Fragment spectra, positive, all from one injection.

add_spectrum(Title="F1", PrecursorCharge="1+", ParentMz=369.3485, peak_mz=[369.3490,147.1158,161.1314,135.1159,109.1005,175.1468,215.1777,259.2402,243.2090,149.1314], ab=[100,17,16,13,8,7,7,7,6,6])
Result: Composition C27H45+; not identified further. Class: Steroids and steroid derivatives. Estimated probability 1.00. Eluted at 74.3 min.
Fragment ions: 109.1005: C8H13+; 135.1159: C10H15+; 147.1158: C11H15+; 149.1314: C11H17+; 161.1314: C12H17+; 175.1468: C13H19+; 215.1777: C16H23+; 243.2090: C18H27+; 259.2402: C19H31+; 369.3490: C27H45+ (precursor)

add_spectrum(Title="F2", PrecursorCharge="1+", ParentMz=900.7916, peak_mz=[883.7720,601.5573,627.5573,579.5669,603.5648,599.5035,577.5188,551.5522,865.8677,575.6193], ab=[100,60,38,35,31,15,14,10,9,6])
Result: Composition C55H107NNaO6+; not identified further. This ion alone may not settle the call. Estimated probability 0.93. Eluted at 74.4 min.
Fragment ions: 577.5188: C37H69O4+; 579.5669: C38H75O3+; 883.7720: C55H104NaO6+

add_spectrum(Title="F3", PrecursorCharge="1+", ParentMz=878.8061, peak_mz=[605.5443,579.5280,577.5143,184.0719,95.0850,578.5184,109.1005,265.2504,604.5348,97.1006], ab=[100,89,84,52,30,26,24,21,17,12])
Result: Level 3: TG 52:1 | C55H104O6 | [M+NH4]+. Only the total of carbons and double bonds is known. Eluted at 74.5 min.
Fragment ions: 95.0850: C7H11+; 97.1006: C7H13+; 109.1005: C8H13+; 265.2504: C18H33O+; 577.5143: C37H69O4+; 579.5280: C37H71O4+; 605.5443: C39H73O4+

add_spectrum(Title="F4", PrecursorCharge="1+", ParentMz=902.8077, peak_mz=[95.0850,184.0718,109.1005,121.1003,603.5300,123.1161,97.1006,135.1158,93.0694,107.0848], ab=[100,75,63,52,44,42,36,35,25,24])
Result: [M+NH4]+ of TG 54:3, C57H104O6 (rule-based lipid annotation). Only the total of carbons and double bonds is known. Eluted at 74.6 min.
Fragment ions: 93.0694: C7H9+; 95.0850: C7H11+; 97.1006: C7H13+; 107.0848: C8H11+; 109.1005: C8H13+; 121.1003: C9H13+; 123.1161: C9H15+; 135.1158: C10H15+; 603.5300: C39H71O4+

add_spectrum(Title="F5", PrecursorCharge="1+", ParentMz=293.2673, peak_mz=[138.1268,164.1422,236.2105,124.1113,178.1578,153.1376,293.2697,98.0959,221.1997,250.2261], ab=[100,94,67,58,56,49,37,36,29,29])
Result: Ion C17H33N4+, likely [M+H]+ of C17H32N4; structure open. Estimated probability 0.95. Eluted at 74.9 min.
Fragment ions: 98.0959: C6H12N+; 124.1113: C8H14N+; 138.1268: C9H16N+; 153.1376: C9H17N2+; 164.1422: C11H18N+; 178.1578: C12H20N+; 221.1997: C14H25N2+; 236.2105: C14H26N3+; 250.2261: C15H28N3+; 293.2697: C17H33N4+ (precursor)

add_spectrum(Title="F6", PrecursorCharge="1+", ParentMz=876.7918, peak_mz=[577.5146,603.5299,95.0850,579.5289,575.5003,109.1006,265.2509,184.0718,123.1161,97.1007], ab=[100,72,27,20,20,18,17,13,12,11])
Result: Level 3: TG 52:2 | C55H102O6 | [M+NH4]+. Eluted at 74.9 min.
Fragment ions: 95.0850: C7H11+; 97.1007: C7H13+; 109.1006: C8H13+; 123.1161: C9H15+; 265.2509: C18H33O+; 575.5003: C37H67O4+; 577.5146: C37H69O4+; 579.5289: C37H71O4+; 603.5299: C39H71O4+

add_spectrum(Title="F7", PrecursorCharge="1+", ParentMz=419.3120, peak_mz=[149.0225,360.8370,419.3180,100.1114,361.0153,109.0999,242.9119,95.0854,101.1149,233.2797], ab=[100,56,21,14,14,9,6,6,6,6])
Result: Ion C26H43O4+, likely [M+H]+ of C26H42O4; structure open. Class: Benzene and substituted derivatives. Estimated probability 0.95. Eluted at 75.1 min.
Fragment ions: 95.0854: C7H11+; 109.0999: C8H13+; 149.0225: C8H5O3+; 419.3180: C26H43O4+ (precursor)
Chance of each structure for C26H42O4 [M+H]+: Diisononyl phthalate, CC(C)CCCCCCOC(=O)c1ccccc1C(=O)OCCCCCCC(C)C: 30%; Octyl decyl phthalate, CCCCCCCCCCOC(=O)c1ccccc1C(=O)OCCCCCCCC: 4%; Dinonyl phthalate, CCCCCCCCCOC(=O)c1ccccc1C(=O)OCCCCCCCCC: 3%; other: 63%

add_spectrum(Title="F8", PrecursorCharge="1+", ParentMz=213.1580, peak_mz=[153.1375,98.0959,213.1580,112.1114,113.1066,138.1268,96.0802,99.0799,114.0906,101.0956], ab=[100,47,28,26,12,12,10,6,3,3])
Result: Composition C11H21N2O2+; not identified further. Estimated probability 0.99. Eluted at 75.1 min.
Fragment ions: 96.0802: C6H10N+; 98.0959: C6H12N+; 99.0799: C6H11O+; 112.1114: C7H14N+; 113.1066: C6H13N2+; 138.1268: C9H16N+; 153.1375: C9H17N2+; 213.1580: C11H21N2O2+ (precursor)

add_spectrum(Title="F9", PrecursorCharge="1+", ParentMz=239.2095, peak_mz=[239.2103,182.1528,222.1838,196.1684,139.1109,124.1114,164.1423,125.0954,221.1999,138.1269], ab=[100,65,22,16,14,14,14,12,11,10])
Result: Ion C14H27N2O+, likely [M+H]+ of C14H26N2O; structure open. Estimated probability 0.72. Eluted at 75.2 min.
Fragment ions: 124.1114: C8H14N+; 125.0954: C8H13O+; 138.1269: C9H16N+; 139.1109: C9H15O+; 164.1423: C11H18N+; 182.1528: C11H20NO+; 196.1684: C12H22NO+; 221.1999: C14H25N2+; 222.1838: C14H24NO+; 239.2103: C14H27N2O+ (precursor)

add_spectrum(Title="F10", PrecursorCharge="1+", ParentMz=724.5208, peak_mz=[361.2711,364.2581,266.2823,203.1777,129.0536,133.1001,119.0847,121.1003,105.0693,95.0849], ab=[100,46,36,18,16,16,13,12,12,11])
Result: Composition C41H75NO7P+; not identified further. Class: Glycerophospholipids. Estimated probability 1.00. Eluted at 75.3 min.
Fragment ions: 95.0849: C7H11+; 105.0693: C8H9+; 119.0847: C9H11+; 121.1003: C9H13+; 129.0536: C6H9O3+; 133.1001: C10H13+; 203.1777: C15H23+; 266.2823: C18H36N+; 361.2711: C23H37O3+; 364.2581: C18H39NO4P+

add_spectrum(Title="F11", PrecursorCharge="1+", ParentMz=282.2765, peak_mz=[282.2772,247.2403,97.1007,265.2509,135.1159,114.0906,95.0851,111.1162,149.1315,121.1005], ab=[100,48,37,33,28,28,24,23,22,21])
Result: [M+H]+ of C18H35NO. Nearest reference: FA 18:1 amide; the fit is partial. Double-bond position and branching are not determined. Class: fatty acid amide. Eluted at 75.3 min.
Fragment ions: 95.0851: C7H11+; 97.1007: C7H13+; 111.1162: C8H15+; 114.0906: C6H12NO+; 121.1005: C9H13+; 135.1159: C10H15+; 149.1315: C11H17+; 247.2403: C18H31+; 265.2509: C18H33O+; 282.2772: C18H36NO+ (precursor)

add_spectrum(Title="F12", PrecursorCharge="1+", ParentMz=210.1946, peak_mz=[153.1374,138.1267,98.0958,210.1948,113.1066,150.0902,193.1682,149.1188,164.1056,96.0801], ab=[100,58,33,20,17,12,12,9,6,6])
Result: Ion C12H24N3+, likely [M+H]+ of C12H23N3; structure open. Estimated probability 0.85. Eluted at 75.4 min.
Fragment ions: 96.0801: C6H10N+; 98.0958: C6H12N+; 113.1066: C6H13N2+; 138.1267: C9H16N+; 153.1374: C9H17N2+; 193.1682: C12H21N2+; 210.1948: C12H24N3+ (precursor)

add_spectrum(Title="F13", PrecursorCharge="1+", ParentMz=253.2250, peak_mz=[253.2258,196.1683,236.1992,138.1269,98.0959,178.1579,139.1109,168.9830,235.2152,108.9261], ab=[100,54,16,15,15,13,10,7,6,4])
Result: Composition C15H29N2O+; not identified further. Estimated probability 0.99. Eluted at 75.5 min.
Fragment ions: 98.0959: C6H12N+; 138.1269: C9H16N+; 139.1109: C9H15O+; 178.1579: C12H20N+; 196.1683: C12H22NO+; 235.2152: C15H27N2+; 236.1992: C15H26NO+; 253.2258: C15H29N2O+ (precursor)

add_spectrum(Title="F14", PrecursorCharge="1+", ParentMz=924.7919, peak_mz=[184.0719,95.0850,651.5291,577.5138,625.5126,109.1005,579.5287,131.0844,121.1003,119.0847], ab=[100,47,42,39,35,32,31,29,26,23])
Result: triacylglycerol; TG 56:6; C59H102O6; [M+NH4]+. Eluted at 75.8 min.
Fragment ions: 95.0850: C7H11+; 109.1005: C8H13+; 119.0847: C9H11+; 121.1003: C9H13+; 131.0844: C10H11+; 577.5138: C37H69O4+; 579.5287: C37H71O4+; 625.5126: C41H69O4+; 651.5291: C43H71O4+

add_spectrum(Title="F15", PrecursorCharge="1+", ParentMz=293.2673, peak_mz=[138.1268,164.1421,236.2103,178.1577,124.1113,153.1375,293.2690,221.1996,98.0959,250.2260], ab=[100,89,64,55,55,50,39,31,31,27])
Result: Ion C17H33N4+, likely [M+H]+ of C17H32N4; structure open. Estimated probability 0.95. Eluted at 75.9 min.
Fragment ions: 98.0959: C6H12N+; 124.1113: C8H14N+; 138.1268: C9H16N+; 153.1375: C9H17N2+; 164.1421: C11H18N+; 178.1577: C12H20N+; 221.1996: C14H25N2+; 236.2103: C14H26N3+; 250.2260: C15H28N3+; 293.2690: C17H33N4+ (precursor)

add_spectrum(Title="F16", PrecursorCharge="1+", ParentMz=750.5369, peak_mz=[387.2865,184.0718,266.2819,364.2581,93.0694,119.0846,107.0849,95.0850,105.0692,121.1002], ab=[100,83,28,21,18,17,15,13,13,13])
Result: Composition C43H77NO7P+; not identified further. Class: Glycerophospholipids. Estimated probability 1.00. Eluted at 76.0 min.
Fragment ions: 93.0694: C7H9+; 95.0850: C7H11+; 105.0692: C8H9+; 107.0849: C8H11+; 119.0846: C9H11+; 121.1002: C9H13+; 184.0718: C5H15NO4P+; 266.2819: C18H36N+; 364.2581: C18H39NO4P+; 387.2865: C25H39O3+

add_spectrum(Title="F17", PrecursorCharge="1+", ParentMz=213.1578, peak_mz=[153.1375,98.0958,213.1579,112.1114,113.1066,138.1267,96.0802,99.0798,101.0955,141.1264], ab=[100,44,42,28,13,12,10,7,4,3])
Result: Composition C11H21N2O2+; not identified further. Estimated probability 0.99. Eluted at 76.1 min.
Fragment ions: 96.0802: C6H10N+; 98.0958: C6H12N+; 99.0798: C6H11O+; 112.1114: C7H14N+; 113.1066: C6H13N2+; 138.1267: C9H16N+; 153.1375: C9H17N2+; 213.1579: C11H21N2O2+ (precursor)

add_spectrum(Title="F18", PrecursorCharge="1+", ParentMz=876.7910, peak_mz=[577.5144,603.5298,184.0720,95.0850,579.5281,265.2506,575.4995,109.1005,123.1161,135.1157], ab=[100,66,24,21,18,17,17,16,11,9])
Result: Level 3: TG 52:2 | C55H102O6 | [M+NH4]+. Only the total of carbons and double bonds is known. Eluted at 76.1 min.
Fragment ions: 95.0850: C7H11+; 109.1005: C8H13+; 123.1161: C9H15+; 135.1157: C10H15+; 265.2506: C18H33O+; 575.4995: C37H67O4+; 577.5144: C37H69O4+; 579.5281: C37H71O4+; 603.5298: C39H71O4+

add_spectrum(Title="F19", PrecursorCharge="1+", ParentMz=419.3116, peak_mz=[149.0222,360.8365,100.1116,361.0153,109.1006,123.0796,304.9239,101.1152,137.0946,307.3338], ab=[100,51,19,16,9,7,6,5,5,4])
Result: Ion C26H43O4+, likely [M+H]+ of C26H42O4; structure open. Class: Benzene and substituted derivatives. Estimated probability 0.94. Eluted at 76.2 min.
Fragment ions: 109.1006: C8H13+; 123.0796: C8H11O+; 137.0946: C9H13O+; 149.0222: C8H5O3+
Chance of each structure for C26H42O4 [M+H]+: Diisononyl phthalate, CC(C)CCCCCCOC(=O)c1ccccc1C(=O)OCCCCCCC(C)C: 30%; Octyl decyl phthalate, CCCCCCCCCCOC(=O)c1ccccc1C(=O)OCCCCCCCC: 4%; Dinonyl phthalate, CCCCCCCCCOC(=O)c1ccccc1C(=O)OCCCCCCCCC: 3%; other: 63%

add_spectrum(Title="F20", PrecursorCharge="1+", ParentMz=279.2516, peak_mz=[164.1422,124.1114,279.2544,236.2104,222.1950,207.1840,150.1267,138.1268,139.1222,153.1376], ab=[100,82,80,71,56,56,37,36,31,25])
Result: Ion C16H31N4+, likely [M+H]+ of C16H30N4; structure open. Estimated probability 0.74. Eluted at 76.3 min.
Fragment ions: 124.1114: C8H14N+; 138.1268: C9H16N+; 139.1222: C8H15N2+; 150.1267: C10H16N+; 153.1376: C9H17N2+; 164.1422: C11H18N+; 207.1840: C13H23N2+; 222.1950: C13H24N3+; 236.2104: C14H26N3+; 279.2544: C16H31N4+ (precursor)

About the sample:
Organism or sample type: Mus musculus
Method: LC-MS/MS lipidomics, HSS T3 column, Velos Orbitrap, positive mode
Material: lung
Strain: C57BL/6J
Data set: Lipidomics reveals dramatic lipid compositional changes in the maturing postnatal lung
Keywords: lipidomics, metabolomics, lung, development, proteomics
